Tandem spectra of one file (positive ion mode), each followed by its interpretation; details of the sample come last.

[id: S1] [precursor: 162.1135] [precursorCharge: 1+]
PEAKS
(85.028 403) (C4H5O2+)
(86.034 5)
(90.055 5)
(91.870 9)
(95.015 9)
(102.092 384) (C5H12NO+)
(103.039 443) (C4H7O3+)
(104.040 8)
(106.086 6)
(121.046 10)
(126.155 9)
(151.044 7)
(157.983 7)
(162.114 1000) (C7H16NO3+ (precursor))
Annotation: The ion is C7H16NO3+. RT = 0.3 min

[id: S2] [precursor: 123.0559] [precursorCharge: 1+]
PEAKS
(75.914 9)
(78.034 86) (C5H4N+)
(79.039 10)
(80.050 898) (C5H6N+)
(95.061 15)
(96.044 212) (C5H6NO+)
(105.045 9)
(106.027 21)
(123.056 1000) (C6H7N2O+ (precursor))
Annotation: Best structure, with high confidence: Nicotinamide, NC(=O)c1cccnc1 (C6H6N2O, [M+H]+). Likely class: Pyridines and derivatives. RT = 0.3 min.
Structure candidates for C6H6N2O [M+H]+, most likely first: Nicotinamide, NC(=O)c1cccnc1, p=0.90 | other, p=0.10

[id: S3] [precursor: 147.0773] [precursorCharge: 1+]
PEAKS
(84.044 1000) (C4H6NO+)
(84.081 119)
(84.960 14)
(85.030 24) (C4H5O2+)
(85.048 25)
(98.063 10)
(101.020 14)
(102.056 44) (C4H8NO2+)
(103.022 12)
(123.018 13)
(130.051 162) (C5H8NO3+)
(137.046 12)
Annotation: Putatively Glutamine (C5H10N2O3, [M+H]+): N=C(O)CCC(N)C(=O)O Isomers are not excluded. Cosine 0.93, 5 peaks. RT = 0.3 min

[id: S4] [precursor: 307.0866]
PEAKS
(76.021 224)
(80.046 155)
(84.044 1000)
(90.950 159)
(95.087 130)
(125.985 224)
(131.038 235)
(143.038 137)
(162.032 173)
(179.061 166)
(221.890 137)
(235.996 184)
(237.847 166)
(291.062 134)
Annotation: Not annotated. RT = 0.6 min

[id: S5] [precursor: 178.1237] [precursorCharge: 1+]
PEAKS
(81.070 16)
(90.927 15)
(90.947 25)
(91.055 1000) (C7H7+)
(92.056 26)
(93.067 20)
(95.050 18)
(99.001 19)
(116.989 15)
(119.049 347) (C8H7O+)
(123.030 14)
(124.972 18)
(125.019 15)
(178.124 164) (C11H16NO+ (precursor))
Annotation: The ion is C11H16NO+. RT = 2.2 min.
Structure candidates for C11H16NO [M]+, most likely first: (2-formylphenyl)methyl-trimethylazanium, C[N+](C)(C)Cc1ccccc1C=O, p=0.38 | (4-formylphenyl)methyl-trimethylazanium, C[N+](C)(C)Cc1ccc(C=O)cc1, p=0.25 | trimethyl-(2-oxo-1-phenylethyl)azanium, C[N+](C)(C)C(C=O)c1ccccc1, p=0.05 | trimethyl(phenacyl)azanium, C[N+](C)(C)CC(=O)c1ccccc1, p=0.05 | other, p=0.27

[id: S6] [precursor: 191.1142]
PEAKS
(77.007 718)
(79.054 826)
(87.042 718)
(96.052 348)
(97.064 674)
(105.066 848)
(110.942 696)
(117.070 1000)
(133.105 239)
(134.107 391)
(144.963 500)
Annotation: Unassigned. RT = 2.4 min

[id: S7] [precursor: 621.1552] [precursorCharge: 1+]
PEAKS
(86.098 121) (C5H12N+)
(92.049 591) (C6H6N+)
(108.045 708) (C6H6NO+)
(110.062 89)
(154.064 94)
(155.070 92)
(156.012 324)
(156.077 891) (C6H10N3O2+)
(173.059 130)
(184.075 217)
(218.024 110)
(245.103 77)
(311.083 1000)
(312.086 131)
Annotation: The ion is C24H29N8O8S2+. RT = 2.5 min

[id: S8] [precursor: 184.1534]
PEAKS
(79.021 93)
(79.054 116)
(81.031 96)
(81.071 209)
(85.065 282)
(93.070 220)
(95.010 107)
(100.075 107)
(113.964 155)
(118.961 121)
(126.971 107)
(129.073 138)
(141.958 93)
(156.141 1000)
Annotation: Unknown. RT = 2.5 min

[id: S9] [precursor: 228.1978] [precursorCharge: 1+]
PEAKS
(79.054 375) (C6H7+)
(80.060 109)
(81.071 1000) (C6H9+)
(83.089 110)
(91.054 181) (C7H7+)
(93.068 208)
(95.085 955) (C7H11+)
(105.046 181)
(109.102 136) (C8H13+)
(135.117 98) (C10H15+)
(193.166 163)
(211.171 107) (C13H23O2+)
(219.058 80)
(228.196 361) (C13H26NO2+ (precursor))
Annotation: The ion is C13H26NO2+. RT = 2.6 min

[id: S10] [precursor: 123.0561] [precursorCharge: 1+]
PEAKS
(78.034 58) (C5H4N+)
(79.054 250)
(80.050 1000) (C5H6N+)
(80.096 46)
(81.075 84)
(83.060 122)
(95.085 98)
(96.040 72)
(100.943 33)
(105.044 70) (C6H5N2+)
(106.032 51)
(108.053 39)
(113.965 68)
(123.056 625) (C6H7N2O+ (precursor))
Annotation: C6H7N2O+; most likely C6H6N2O as [M+H]+. No structure assigned. RT = 2.7 min.
Structure candidates for C6H6N2O [M+H]+, most likely first: Nicotinamide, NC(=O)c1cccnc1, p=0.39 | 4H-pyrrolo[1,2-e][1,2,5]oxadiazine, C1=NOc2cccn2C1, p=0.04 | Isonicotinamide, NC(=O)c1ccncc1, p=0.04 | other, p=0.53

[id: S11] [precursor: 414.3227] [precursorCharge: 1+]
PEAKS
(79.053 90) (C6H7+)
(81.071 159) (C6H9+)
(83.086 57) (C6H11+)
(84.089 68)
(85.028 1000) (C4H5O2+)
(86.034 78)
(93.071 53) (C7H9+)
(95.085 114) (C7H11+)
(97.065 49) (C6H9O+)
(109.063 55)
(119.084 76)
(144.102 111) (C7H14NO2+)
(412.305 58)
(414.323 329) (C23H44NO5+ (precursor))
Annotation: Level 3: CAR 16:1;O | C23H43NO5 | [M+H]+. Only the carbons, unsaturation and extra oxygens of the chain are known. RT = 2.7 min

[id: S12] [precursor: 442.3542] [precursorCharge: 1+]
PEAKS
(81.071 49) (C6H9+)
(85.028 1000) (C4H5O2+)
(86.030 94)
(93.072 47)
(95.087 61) (C7H11+)
(97.100 35)
(109.103 39)
(121.103 42)
(144.102 113) (C7H14NO2+)
(145.054 51)
(184.075 47)
(439.226 52)
(440.225 73)
(442.351 126) (C25H48NO5+ (precursor))
Annotation: [M+H]+ of CAR 18:1;O, C25H47NO5 (rule-based lipid annotation). Only the carbons, unsaturation and extra oxygens of the chain are known. RT = 2.9 min

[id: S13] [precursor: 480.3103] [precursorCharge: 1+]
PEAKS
(79.055 151) (C6H7+)
(81.071 298) (C6H9+)
(83.085 219) (C6H11+)
(86.096 108) (C5H12N+)
(93.070 266) (C7H9+)
(95.086 147) (C7H11+)
(97.102 92) (C7H13+)
(121.100 137) (C9H13+)
(123.082 89) (C8H11O+)
(184.075 82)
(308.297 199) (C20H38NO+)
(339.290 1000) (C21H39O3+)
(340.297 269)
(478.339 81)
Annotation: The ion is C23H47NO7P+. Likely class: Glycerophospholipids. RT = 3.0 min

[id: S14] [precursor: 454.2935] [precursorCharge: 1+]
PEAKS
(81.069 247) (C6H9+)
(85.100 177) (C6H13+)
(98.984 434) (H4O4P+)
(119.087 111) (C9H11+)
(121.032 68)
(123.048 118)
(125.000 82)
(127.032 63)
(184.077 87)
(282.281 395) (C18H36NO+)
(313.275 1000) (C19H37O3+)
(314.275 282)
(315.280 74)
(417.296 83)
Annotation: The ion is C21H45NO7P+. Likely class: Glycerophospholipids. RT = 3.0 min

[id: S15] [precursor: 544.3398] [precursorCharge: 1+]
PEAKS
(79.056 36)
(81.069 45) (C6H9+)
(86.097 566) (C5H12N+)
(91.053 37)
(95.087 40)
(98.984 61) (H4O4P+)
(104.108 297) (C5H14NO+)
(123.080 35)
(125.000 587)
(143.012 36)
(166.062 26)
(184.075 1000)
(185.080 54)
(544.334 40) (C28H51NO7P+ (precursor))
Annotation: LPC 20:4, C28H50NO7P, [M+H]+; lysophosphatidylcholine by its class-specific fragments. RT = 3.0 min

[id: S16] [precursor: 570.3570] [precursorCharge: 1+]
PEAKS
(79.056 29)
(81.070 24)
(86.096 497) (C5H12N+)
(87.099 23)
(91.056 40) (C7H7+)
(98.985 87) (H4O4P+)
(104.107 296) (C5H14NO+)
(105.044 24)
(125.000 397)
(184.074 1000)
(185.077 57)
(242.285 27)
(568.343 60)
(570.358 79) (C30H53NO7P+ (precursor))
Annotation: [M+H]+ of LPC 22:5, C30H52NO7P (rule-based lipid annotation). RT = 3.1 min

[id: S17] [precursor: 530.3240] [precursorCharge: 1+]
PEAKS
(79.054 1000) (C6H7+)
(81.070 937) (C6H9+)
(91.054 983) (C7H7+)
(93.070 629) (C7H9+)
(95.050 299) (C6H7O+)
(95.086 416) (C7H11+)
(105.045 244)
(105.071 801) (C8H9+)
(107.088 230)
(119.083 252)
(145.101 281) (C11H13+)
(386.280 260) (C21H41NO3P+)
(387.288 618) (C25H39O3+)
(389.305 579) (C25H41O3+)
Annotation: The ion is C27H49NO7P+. RT = 3.1 min

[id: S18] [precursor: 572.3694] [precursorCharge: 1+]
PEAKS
(79.054 30)
(81.070 31)
(86.096 562) (C5H12N+)
(91.055 39)
(98.984 65) (H4O4P+)
(104.107 260) (C5H14NO+)
(125.000 509)
(143.011 28)
(166.065 38)
(184.074 1000)
(185.079 99)
(242.285 27)
(570.355 74)
(572.368 90) (C30H55NO7P+ (precursor))
Annotation: Level 3: LPC 22:4 | C30H54NO7P | [M+H]+. Double-bond position and branching are not determined. RT = 3.1 min

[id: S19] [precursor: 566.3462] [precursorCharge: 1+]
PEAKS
(81.070 173) (C6H9+)
(85.029 720) (C4H5O2+)
(86.032 125)
(86.097 364) (C5H12N+)
(95.086 75) (C7H11+)
(104.107 147) (C5H14NO+)
(110.062 78) (C6H8NO+)
(125.001 388)
(159.066 145) (C7H11O4+)
(184.074 765)
(310.316 80)
(341.309 97)
(425.327 1000) (C25H45O5+)
(426.330 252)
Annotation: The ion is C27H53NO9P+. RT = 3.3 min

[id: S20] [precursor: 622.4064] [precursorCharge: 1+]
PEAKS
(81.033 23)
(85.102 12)
(86.096 349) (C5H12N+)
(95.087 19)
(98.985 26)
(104.109 22)
(111.045 15)
(125.000 349)
(139.042 12)
(143.011 15)
(184.074 1000)
(185.077 54)
(479.340 16)
(622.403 37) (C31H61NO9P+ (precursor))
Annotation: C31H61NO9P+; most likely C31H61NO9P as [M]+. No structure assigned. RT = 3.4 min

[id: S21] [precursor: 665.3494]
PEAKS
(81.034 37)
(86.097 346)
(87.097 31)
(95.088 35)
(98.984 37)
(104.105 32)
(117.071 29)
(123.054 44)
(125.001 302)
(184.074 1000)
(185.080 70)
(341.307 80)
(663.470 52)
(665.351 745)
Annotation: No annotation. RT = 3.6 min

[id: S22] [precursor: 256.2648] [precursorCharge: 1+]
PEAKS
(83.085 20) (C6H11+)
(85.102 20) (C6H13+)
(88.076 284) (C4H10NO+)
(93.074 30)
(95.087 21) (C7H11+)
(97.068 58)
(100.077 21) (C5H10NO+)
(109.089 19)
(116.104 25)
(133.103 21)
(133.988 20)
(172.178 33)
(186.181 23)
(256.264 1000) (C16H34NO+ (precursor))
Annotation: C16H34NO+; most likely C16H33NO as [M+H]+. No structure assigned. RT = 3.7 min

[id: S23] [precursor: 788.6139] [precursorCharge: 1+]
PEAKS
(79.054 11)
(81.071 14)
(86.097 287) (C5H12N+)
(87.099 19)
(95.087 12)
(98.984 11)
(104.107 23)
(125.000 180)
(143.010 12)
(184.074 1000)
(185.077 63)
(788.620 21) (C44H87NO8P+ (precursor))
Annotation: Level 3: PC 36:1 | C44H86NO8P | [M+H]+. Sum composition; the individual chains are not resolved. RT = 3.7 min

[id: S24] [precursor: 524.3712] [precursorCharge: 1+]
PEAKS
(79.054 121) (C6H7+)
(81.069 88) (C6H9+)
(86.097 616) (C5H12N+)
(88.039 62) (C3H6NO2+)
(91.053 122) (C7H7+)
(95.085 91) (C7H11+)
(98.986 164) (H4O4P+)
(104.108 387) (C5H14NO+)
(105.044 134)
(117.070 61) (C9H9+)
(124.999 465)
(184.074 1000)
(221.143 83)
(385.276 111) (C18H42O6P+)
Annotation: lysophosphatidylcholine; LPC 18:0; C26H54NO7P; [M+H]+. Branching and the place of the chain on the backbone are not determined. RT = 3.7 min

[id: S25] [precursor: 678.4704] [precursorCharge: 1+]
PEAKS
(81.070 31)
(85.065 16)
(86.097 282) (C5H12N+)
(95.085 28)
(98.984 22)
(104.108 44) (C5H14NO+)
(118.088 16)
(125.000 236)
(143.013 33)
(184.075 1000)
(185.079 40)
(186.082 28)
(341.304 25)
(678.472 22) (C35H69NO9P+ (precursor))
Annotation: The ion is C35H69NO9P+. Likely class: Glycerophospholipids. RT = 3.8 min

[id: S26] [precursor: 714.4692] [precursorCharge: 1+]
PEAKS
(79.053 14)
(86.096 227) (C5H12N+)
(87.100 20)
(91.053 12)
(92.059 13)
(98.985 32)
(104.109 32)
(109.067 12)
(125.000 259)
(125.095 11)
(131.083 11)
(184.075 1000)
(185.077 44)
Annotation: The ion is C38H69NO9P+. RT = 3.9 min

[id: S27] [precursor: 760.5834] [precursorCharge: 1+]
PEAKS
(86.096 262) (C5H12N+)
(87.100 16)
(95.087 10)
(98.984 17)
(101.060 15)
(104.108 19)
(111.046 18)
(125.000 204)
(129.055 13)
(143.009 12)
(184.075 1000)
(185.078 69)
(186.078 17)
Annotation: Lipid: PC 34:1 (C42H82NO8P, [M+H]+). Only the total of carbons and double bonds is known. RT = 4.1 min

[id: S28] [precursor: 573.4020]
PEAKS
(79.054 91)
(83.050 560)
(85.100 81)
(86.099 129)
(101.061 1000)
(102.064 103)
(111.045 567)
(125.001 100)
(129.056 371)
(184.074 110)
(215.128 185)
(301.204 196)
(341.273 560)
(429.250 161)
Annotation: No confident match or formula. RT = 4.1 min

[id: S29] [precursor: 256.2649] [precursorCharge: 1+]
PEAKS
(81.068 40) (C6H9+)
(82.066 11) (C5H8N+)
(83.085 67) (C6H11+)
(84.081 200) (C5H10N+)
(85.087 21)
(85.100 12) (C6H13+)
(94.075 10)
(98.098 49) (C6H12N+)
(124.088 10)
(126.124 15)
(224.238 9) (C15H30N+)
(238.255 57) (C16H32N+)
(239.256 8)
(256.265 1000) (C16H34NO+ (precursor))
Annotation: Tentative composition C16H34NO+. RT = 4.3 min

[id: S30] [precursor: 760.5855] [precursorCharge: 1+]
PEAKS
(86.096 231) (C5H12N+)
(87.100 11)
(98.985 10)
(104.107 19)
(125.000 180)
(184.074 1000)
(185.077 65)
Annotation: phosphatidylcholine; PC 34:1; C42H82NO8P; [M+H]+. RT = 4.5 min

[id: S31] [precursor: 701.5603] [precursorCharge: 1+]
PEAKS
(81.070 16)
(86.096 239) (C5H12N+)
(87.100 13)
(104.107 18)
(125.000 162)
(143.010 13)
(184.074 1000)
(185.078 73)
(439.346 12)
(699.974 21)
(701.562 28) (C39H78N2O6P+ (precursor))
Annotation: SM 34:2;O2, C39H77N2O6P, [M+H]+; sphingomyelin by its class-specific fragments. Sum composition; the individual chains are not resolved. RT = 4.6 min

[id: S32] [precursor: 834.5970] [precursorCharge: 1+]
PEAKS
(86.097 166) (C5H12N+)
(104.107 13)
(125.000 152)
(184.074 1000)
(185.078 44)
Annotation: Level 3: PC 40:6 | C48H84NO8P | [M+H]+. RT = 4.7 min

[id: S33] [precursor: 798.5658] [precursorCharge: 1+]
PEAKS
(79.054 24)
(81.070 16)
(86.096 217) (C5H12N+)
(91.054 18)
(95.087 18)
(104.107 13)
(125.000 160)
(143.013 13)
(184.075 1000)
(185.077 65)
(186.080 13)
(653.553 17)
(654.555 17)
(795.488 12)
Annotation: [M+H]+ of PC 36:4;O, C44H80NO9P. RT = 4.8 min

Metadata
Species: Mus musculus
Acquired on: maXis
Material: heart tissue
Health: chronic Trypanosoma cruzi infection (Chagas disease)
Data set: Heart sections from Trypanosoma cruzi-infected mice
Keywords: Trypanosoma cruzi, Chagas disease, heart sections, cell culture, parasite, acute
